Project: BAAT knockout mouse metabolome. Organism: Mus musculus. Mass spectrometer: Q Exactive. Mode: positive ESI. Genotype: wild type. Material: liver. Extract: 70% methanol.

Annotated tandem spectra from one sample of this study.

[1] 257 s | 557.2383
large, >20%: 56.0498 [C3H6N+], 70.0649 [C4H8N+], 87.0552 [C3H7N2O+], 98.0602 [C5H8NO+], 104.0528 [C4H10NS+], 120.0806 [C8H10N+], 146.0631 [C6H12NOS+], 174.0583 [C7H12NO2S+], 234.1246, 288.1006, 407.1749 [C19H27N4O4S+ (C4H10N2O4 lost)], 435.1694 [C20H27N4O5S+ (C3H10N2O3 lost)]
medium, 5-20%: 61.0110 [C2H5S+], 72.0807 [C4H10N+], 86.0965 [C5H12N+], 106.0497 [C3H8NO3+], 110.0713 [C5H8N3+], 130.0657 [C9H8N+], 237.1240 [C12H17N2O3+], 253.1196 [C13H13N6+], 262.1191 [C13H16N3O3+], 522.2011 [C23H32N5O7S+ (H2O + NH3 lost)]
Result: The ion is C23H37N6O8S+. Another ion of the same compound would help confirm this.

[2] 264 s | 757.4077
large, >20%: 72.0807 [C4H10N+], 185.0919 [C8H13N2O3+], 284.1601 [C13H22N3O4+], 383.2278
medium, 5-20%: 55.0545 [C4H7+], 86.0963 [C5H12N+], 256.1650 [C12H22N3O3+], 496.3124
small, <5%: 70.0651 [C4H8N+], 84.0444, 114.0551 [C5H8NO2+], 133.0604 [C4H9N2O3+], 143.1178 [C7H15N2O+], 185.1649, 213.1597, 227.0655, 243.1332 [C11H19N2O4+], 244.0917, 262.1034, 342.2022, 375.1859, 474.2534
Result: Likely formula C33H56N8O12 ([M+H]+, ion C33H57N8O12+).

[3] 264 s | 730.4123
large, >20%: 70.0651 [C4H8N+]
medium, 5-20%: 72.0807 [C4H10N+], 86.0962 [C5H12N+], 120.0806 [C8H10N+], 169.0967 [C8H13N2O2+], 169.1335 [C9H17N2O+], 197.1281 [C10H17N2O2+], 217.1333 [C13H17N2O+], 245.1281 [C14H17N2O2+], 316.1657 [C17H22N3O3+], 415.2531, 625.3713, 730.4161 [C36H56N7O9+ precursor]
small, <5%: 84.0807, 104.0534, 120.0886, 129.1015, 141.1021, 219.1339, 310.2116, 486.2923, 512.2853
Result: Likely formula C36H55N7O9 ([M+H]+, ion C36H56N7O9+).

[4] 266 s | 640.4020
large, >20%: 70.0651 [C4H8N+], 84.0807 [C5H10N+], 129.1021 [C6H13N2O+], 169.1334 [C9H17N2O+], 186.1235 [C8H16N3O2+], 640.4018 [C30H54N7O8+ precursor]
medium, 5-20%: 72.0808 [C4H10N+], 86.0963 [C5H12N+], 146.1172 [C7H16NO2+], 197.1284 [C10H17N2O2+], 281.1609 [C13H21N4O3+], 299.1710 [C13H23N4O4+], 342.2381 [C17H32N3O4+], 495.2918 [C23H39N6O6+ (C7H15NO2 lost)]
small, <5%: 86.0598, 114.0548, 139.0863, 153.0653 [C7H9N2O2+], 169.0972, 181.1331, 245.1863, 396.2226
Result: Likely formula C30H53N7O8 ([M+H]+, ion C30H54N7O8+).

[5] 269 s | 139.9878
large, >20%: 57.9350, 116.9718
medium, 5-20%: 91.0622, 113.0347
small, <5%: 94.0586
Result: No annotation.

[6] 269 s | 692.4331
large, >20%: 70.0651 [C4H8N+], 86.0963 [C5H12N+]
medium, 5-20%: 98.0599 [C5H8NO+], 126.0550 [C6H8NO2+], 169.0967 [C8H13N2O2+], 183.1494 [C10H19N2O+], 195.1127 [C10H15N2O2+], 211.1431 [C11H19N2O2+], 266.1505, 314.2059, 379.2329, 579.3508, 692.4343 [C34H58N7O8+ precursor]
small, <5%: 84.0812, 110.0711 [C5H8N3+], 120.0804, 127.0843, 141.1026 [C7H13N2O+], 159.0628, 231.2188, 350.2528, 670.6880
Result: Likely formula C34H57N7O8 ([M+H]+, ion C34H58N7O8+).

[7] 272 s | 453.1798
large, >20%: 56.0497 [C3H6N+], 61.0107 [C2H5S+], 87.0552 [C3H7N2O+], 98.0600 [C5H8NO+], 104.0527 [C4H10NS+], 120.0807 [C8H10N+], 146.0633 [C6H12NOS+], 174.0582 [C7H12NO2S+], 175.0866 [C10H11N2O+], 200.0702, 263.1020 [C13H15N2O4+ (C7H14N2O2S lost)], 280.1294 [C13H18N3O4+ (C7H11NO2S lost)]
medium, 5-20%: 70.0289 [C3H4NO+], 91.0676, 103.0544 [C8H7+], 166.0861 [C9H12NO2+], 172.0760 [C11H10NO+], 182.0606, 221.0918 [C11H13N2O3+], 245.0914, 246.0755, 288.1014
Result: Likely formula C20H28N4O6S ([M+H]+, ion C20H29N4O6S+).
Ranked candidates for C20H28N4O6S [M+H]+: CSCCC(NC(C)=O)C(=O)NC(CC(N)=O)C(=O)NC(Cc1ccccc1)C(=O)O (in silico): 0.23; none of these: 0.77

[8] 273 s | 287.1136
large, >20%: 157.0760 [C10H9N2+ (C4H6N2O3 lost)], 175.0864 [C10H11N2O+ (C4H4N2O2 lost)], 230.0920 [C12H12N3O2+ (C2H3NO lost)], 273.0978 [C13H13N4O3+ (CH2 lost)]
medium, 5-20%: 186.1025 [C11H12N3+ (C3H3NO3 lost)], 255.0873 [C13H11N4O2+ (CH4O lost)], 257.1033 [C13H13N4O2+ (CH2O lost)]
small, <5%: 56.0848, 56.9162, 81.0292, 103.0541, 130.0647, 184.0872, 191.0913, 222.2521
Result: Likely formula C14H14N4O3 ([M+H]+, ion C14H15N4O3+).
Ranked candidates for C14H14N4O3 [M+H]+: 10-(methoxymethyl)-7,8-dimethylbenzo[g]pteridine-2,4-dione, COCn1c2nc(=O)[nH]c(=O)c-2nc2cc(C)c(C)cc21: 0.32; 10-(2-hydroxyethyl)-7,8-dimethylbenzo[g]pteridine-2,4-dione, Cc1cc2nc3c(=O)[nH]c(=O)nc-3n(CCO)c2cc1C: 0.08; COCn1c(=O)nc(O)c2nc3cc(C)c(C)cc3nc21 (in silico): 0.04; Cc1cc2c(cc1C)[n+]([O-])c1c(=O)n(C)c(=O)nc-1n2C: 0.03; none of these: 0.53

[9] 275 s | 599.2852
large, >20%: 56.0497 [C3H6N+], 87.0552 [C3H7N2O+], 98.0599 [C5H8NO+], 104.0527 [C4H10NS+], 120.0807 [C8H10N+], 146.0632 [C6H12NOS+], 174.0581 [C7H12NO2S+], 234.1233 [C12H16N3O2+], 288.1010, 407.1745 [C19H27N4O4S+ (C7H16N2O4 lost)], 435.1687 [C20H27N4O5S+ (C6H16N2O3 lost)]
medium, 5-20%: 61.0107 [C2H5S+], 70.0286 [C3H4NO+], 91.0541 [C7H7+], 130.0647 [C9H8N+], 172.0749 [C11H10NO+], 175.0863 [C10H11N2O+], 217.0969 [C12H13N2O2+], 262.1185 [C13H16N3O3+], 267.1338 [C13H19N2O4+], 381.1762 [C17H25N4O6+], 536.2187
Result: Likely formula C26H39N5O8S ([M+NH4]+, ion C26H43N6O8S+).

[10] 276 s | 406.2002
large, >20%: 86.0963 [C5H12N+]
medium, 5-20%: 56.0497 [C3H6N+], 61.0107 [C2H5S+], 104.0527 [C4H10NS+], 120.0656 [C4H10NO3+], 146.0639 [C6H12NOS+], 215.1389 [C10H19N2O3+ (C7H13NO3S lost)], 233.1491 [C10H21N2O4+ (C7H11NO2S lost)]
small, <5%: 60.0446 [C2H6NO+], 91.0688, 98.0601 [C5H8NO+], 102.0552, 130.0497, 174.0585, 287.1431, 388.1918
Result: Likely formula C17H31N3O6S ([M+H]+, ion C17H32N3O6S+).
Ranked candidates for C17H31N3O6S [M+H]+: COC(=O)C(CO)NC(=O)C(CC(C)C)NC(=O)C(CCSC)NC(C)=O (in silico): 0.17; none of these: 0.83

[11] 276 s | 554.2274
large, >20%: 56.0497 [C3H6N+], 61.0107 [C2H5S+], 87.0552 [C3H7N2O+], 104.0527 [C4H10NS+], 120.0806 [C8H10N+], 146.0633 [C6H12NOS+], 174.0581 [C7H12NO2S+], 234.1233 [C12H16N3O2+], 288.1007
medium, 5-20%: 70.0287 [C3H4NO+], 86.0962 [C5H12N+], 98.0600 [C5H8NO+], 130.0650 [C9H8N+], 172.0753 [C11H10NO+], 200.0697, 262.1192, 267.1338 [C13H19N2O4+], 407.1740
small, <5%: 175.0865 [C10H11N2O+], 217.0969, 363.1662 [C17H23N4O5+ (C7H13NO3S lost)], 435.1684 [C20H27N4O5S+ (C4H9NO3 lost)]
Result: Likely formula C24H35N5O8S ([M+H]+, ion C24H36N5O8S+).

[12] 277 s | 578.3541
large, >20%: 70.0651 [C4H8N+], 86.0963 [C5H12N+]
medium, 5-20%: 72.0809 [C4H10N+], 73.8800, 84.0805 [C5H10N+], 91.0614, 120.0806 [C8H10N+], 171.1118 [C8H15N2O2+], 284.1962 [C14H26N3O3+], 295.1654 [C15H23N2O4+], 343.7663, 369.2840
Result: Tentative composition C29H48N5O7+.

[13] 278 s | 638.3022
large, >20%: 72.0807 [C4H10N+], 114.0911 [C6H12NO+], 142.0861 [C7H12NO2+], 326.1344 [C14H20N3O6+], 425.2014
medium, 5-20%: 55.0543 [C4H7+], 60.0447 [C2H6NO+], 88.0392 [C3H6NO2+], 120.0807 [C8H10N+], 136.0754 [C8H10NO+], 175.0707 [C6H11N2O4+], 185.0562 [C7H9N2O4+], 196.0964 [C10H14NO3+], 225.0020 [C9H5O7+], 257.1124 [C11H17N2O5+], 316.1533 [C18H22NO4+], 344.1449 [C14H22N3O7+], 506.1286, 563.6124
small, <5%: 61.0262
Result: Likely formula C29H43N5O11 ([M+H]+, ion C29H44N5O11+).
Ranked candidates for C29H43N5O11 [M+H]+: COC(=O)C(Cc1ccc(O)cc1)NC(=O)C(NC(=O)C(CO)NC(=O)C(CC(=O)O)NC(=O)C(NC(C)=O)C(C)C)C(C)C (in silico): 0.22; none of these: 0.78

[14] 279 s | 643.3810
large, >20%: 70.0651 [C4H8N+], 169.1332 [C9H17N2O+], 217.1333 [C13H17N2O+], 328.2228 [C16H30N3O4+]
medium, 5-20%: 72.0806 [C4H10N+], 120.0805 [C8H10N+], 197.1274 [C10H17N2O2+], 245.1280 [C14H17N2O2+], 316.1650 [C17H22N3O3+], 643.3815 [C33H51N6O7+ precursor]
small, <5%: 60.9509, 141.1024 [C7H13N2O+], 169.0965, 190.0615, 231.1695, 255.0826, 399.2603 [C19H35N4O5+], 458.3275, 482.9718, 511.9337
Result: Likely formula C33H50N6O7 ([M+H]+, ion C33H51N6O7+).

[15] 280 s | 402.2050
large, >20%: 86.0962 [C5H12N+], 116.0709 [C5H10NO2+]
medium, 5-20%: 70.0653 [C4H8N+], 104.0536 [C4H10NS+], 161.9413, 229.1549 [C11H21N2O3+ (C7H11NO2S lost)], 240.1065, 357.0581, 387.6695
small, <5%: 53.9573
Result: Likely formula C18H31N3O5S ([M+H]+, ion C18H32N3O5S+). Class: Carboxylic acids and derivatives.
Ranked candidates for C18H31N3O5S [M+H]+: CCC(C)C(NC(=O)C(CCSC)NC(C)=O)C(=O)N1CCCC1C(=O)O (in silico): 0.20; CSCCC(NC(C)=O)C(=O)NC(CC(C)C)C(=O)N1CCCC1C(=O)O (in silico): 0.03; none of these: 0.77

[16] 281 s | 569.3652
large, >20%: 70.0651 [C4H8N+], 86.0963 [C5H12N+], 155.0814 [C7H11N2O2+], 212.1026 [C9H14N3O3+], 297.1917 [C14H25N4O3+], 325.1865 [C15H25N4O4+], 438.2705 [C21H36N5O5+ (C6H13NO2 lost)], 569.3652 [C27H49N6O7+ precursor]
medium, 5-20%: 127.0864 [C6H11N2O+], 184.1079 [C8H14N3O2+], 410.2758 [C20H36N5O4+ (C7H13NO3 lost)]
small, <5%: 91.0695, 115.0497, 138.1275, 143.1179 [C7H15N2O+], 154.1593, 171.1123, 195.1493, 200.1391, 228.1345, 245.1862, 284.1984
Result: Likely formula C27H48N6O7 ([M+H]+, ion C27H49N6O7+).

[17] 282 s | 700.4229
large, >20%: 70.0650 [C4H8N+], 72.0806 [C4H10N+], 86.0963 [C5H12N+], 201.1231 [C9H17N2O3+], 229.1178 [C10H17N2O4+], 300.1551 [C13H22N3O5+], 371.1914, 484.2794
medium, 5-20%: 115.0864 [C5H11N2O+], 120.0805 [C8H10N+], 127.0865 [C6H11N2O+], 141.1019 [C7H13N2O+], 143.0816 [C6H11N2O2+], 155.0812 [C7H11N2O2+], 156.1013 [C8H14NO2+], 157.1331 [C8H17N2O+], 169.1342 [C9H17N2O+], 197.1281 [C10H17N2O2+], 328.2227 [C16H30N3O4+], 470.2606 [C21H36N5O7+]
small, <5%: 88.0392 [C3H6NO2+], 118.0514
Result: Likely formula C32H57N7O10 ([M+H]+, ion C32H58N7O10+).

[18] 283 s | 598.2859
large, >20%: 86.0964 [C5H12N+], 120.0807 [C8H10N+]
medium, 5-20%: 205.0974 [C11H13N2O2+], 231.8721, 281.1134 [C13H17N2O5+], 318.1830, 445.0198
small, <5%: 65.9946
Result: Likely formula C30H39N5O8 ([M+H]+, ion C30H40N5O8+).
Ranked candidates for C30H39N5O8 [M+H]+: CC(C)CC(NC(=O)CNC(=O)C(N)Cc1ccccc1)C(=O)NC(Cc1ccccc1)C(=O)NC(CC(=O)O)C(=O)O (in silico): 0.17; none of these: 0.83

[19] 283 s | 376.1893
large, >20%: 86.0963 [C5H12N+], 203.1388 [C9H19N2O3+ (C7H11NO2S lost)]
medium, 5-20%: 56.0497 [C3H6N+], 61.0108 [C2H5S+], 104.0527 [C4H10NS+], 146.0634 [C6H12NOS+]
small, <5%: 98.0600, 129.9898, 174.0580, 228.7983, 287.1414, 341.2420
Result: Likely formula C16H29N3O5S ([M+H]+, ion C16H30N3O5S+).
Ranked candidates for C16H29N3O5S [M+H]+: CSCCC(NC(C)=O)C(=O)NC(CC(C)C)C(=O)NC(C)C(=O)O (in silico): 0.10; COC(=O)CNC(=O)C(CC(C)C)NC(=O)C(CCSC)NC(C)=O (in silico): 0.04; none of these: 0.86

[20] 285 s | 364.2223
large, >20%: 86.0963 [C5H12N+], 120.0807 [C8H10N+], 146.1174 [C7H16NO2+], 191.1177 [C11H15N2O+ (C8H15NO3 lost)]
medium, 5-20%: 219.1126 [C12H15N2O2+ (C7H15NO2 lost)]
small, <5%: 103.0540, 293.1851
Result: Likely formula C19H29N3O4 ([M+H]+, ion C19H30N3O4+).
Ranked candidates for C19H29N3O4 [M+H]+: COC(=O)C(CC(C)C)NC(=O)C(Cc1ccccc1)NC(=O)C(C)N (in silico): 0.14; none of these: 0.86

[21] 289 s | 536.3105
large, >20%: 86.0963 [C5H12N+], 205.1181 [C8H17N2O4+]
medium, 5-20%: 56.0497 [C3H6N+], 60.0446 [C2H6NO+], 72.0807 [C4H10N+], 104.0525 [C4H10NS+], 118.0861 [C5H12NO2+], 146.0634 [C6H12NOS+], 159.1126 [C7H15N2O2+], 173.1285 [C8H17N2O2+], 174.0582 [C7H12NO2S+], 201.1225 [C9H17N2O3+], 287.1417, 318.2022 [C14H28N3O5+], 374.1741 [C16H28N3O5S+ (C7H18N2O2 lost)], 473.2430 [C21H37N4O6S+ (C2H9NO lost)]
small, <5%: 61.0107 [C2H5S+], 289.1628, 299.0627, 346.1809, 356.1604
Result: Likely formula C23H42N4O7S ([M+NH4]+, ion C23H46N5O7S+).

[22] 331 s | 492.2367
large, >20%: 55.0180 [C3H3O+], 57.0700 [C4H9+], 69.0698 [C5H9+], 71.0854 [C5H11+], 84.0443 [C4H6NO+], 85.0105 [C4H5S+], 105.0004 [C3H5O2S+], 111.1167 [C8H15+], 113.0054 [C5H5OS+], 116.0163 [C4H6NOS+], 129.0657 [C5H9N2O2+], 130.0320 [C5H8NOS+], 144.0112 [C5H6NO2S+], 148.0424 [C5H10NO2S+], 216.0321 [C8H10NO4S+], 234.0426 [C8H12NO5S+], 260.1673 [C13H26NO2S+], 363.1938 [C16H31N2O5S+ (C5H7NO3 lost)], 417.2043 [C19H33N2O6S+ (C2H5NO2 lost)]
medium, 5-20%: 113.1323 [C8H17+], 130.0492 [C5H8NO3+], 346.1674 [C16H28NO5S+ (C5H10N2O3 lost)]
Result: Likely formula C21H37N3O8S ([M+H]+, ion C21H38N3O8S+).
Ranked candidates for C21H37N3O8S [M+H]+: CCCCC(CC)COC(=O)CCSCC(NC(=O)CCC(N)C(=O)O)C(=O)NCC(=O)O (in silico): 0.13; CCCCCCCCOC(=O)CCSCC(NC(=O)CCC(N)C(=O)O)C(=O)NCC(=O)O (in silico): 0.04; none of these: 0.83

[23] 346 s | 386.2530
large, >20%: 67.0543 [C5H7+], 81.0698 [C6H9+], 93.0698 [C7H9+], 95.0492 [C6H7O+], 95.0854 [C7H11+], 121.1011 [C9H13+], 123.1167 [C9H15+]
medium, 5-20%: 55.0544 [C4H7+], 69.0699 [C5H9+], 79.0543 [C6H7+], 91.0541 [C7H7+], 105.0697 [C8H9+], 107.0855 [C8H11+], 109.0648 [C7H9O+], 109.1009 [C8H13+], 111.0438 [C6H7O2+], 111.0805 [C7H11O+], 119.0855 [C9H11+], 123.0800 [C8H11O+], 145.1011 [C11H13+], 163.1120 [C11H15O+], 370.3851
Result: The ion is C20H36NO6+.

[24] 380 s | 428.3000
large, >20%: 93.0699 [C7H9+], 95.0854 [C7H11+], 107.0853 [C8H11+], 109.0646 [C7H9O+], 123.1166 [C9H15+], 135.0802 [C9H11O+], 153.0904 [C9H13O2+]
medium, 5-20%: 55.0545 [C4H7+], 67.0543 [C5H7+], 79.0541 [C6H7+], 81.0699 [C6H9+], 85.0649 [C5H9O+], 95.0490 [C6H7O+], 105.0695 [C8H9+], 109.1009 [C8H13+], 111.0803 [C7H11O+], 121.1012 [C9H13+], 123.0801 [C8H11O+], 137.0964 [C9H13O+], 139.1117 [C9H15O+], 167.1071 [C10H15O2+], 410.3419
Result: The ion is C23H42NO6+.

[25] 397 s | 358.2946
large, >20%: 95.0853 [C7H11+], 137.0960 [C9H13O+], 323.2574 [C20H35O3+ (H2O + NH3 lost)]
medium, 5-20%: 69.0698 [C5H9+], 81.0697 [C6H9+], 83.0853 [C6H11+], 93.0698 [C7H9+], 107.0853 [C8H11+], 109.1011 [C8H13+], 121.1011 [C9H13+], 133.1010 [C10H13+], 135.1183, 149.1323 [C11H17+], 165.0910 [C10H13O2+ (C10H27NO2 lost)], 201.1127 [C10H17O4+ (C10H23N lost)], 218.8052, 305.2487
small, <5%: 55.0543 [C4H7+], 67.0541 [C5H7+], 79.0543 [C6H7+], 97.1018 [C7H13+], 147.1165 [C11H15+]
Result: Likely formula C20H36O4 ([M+NH4]+, ion C20H40NO4+).
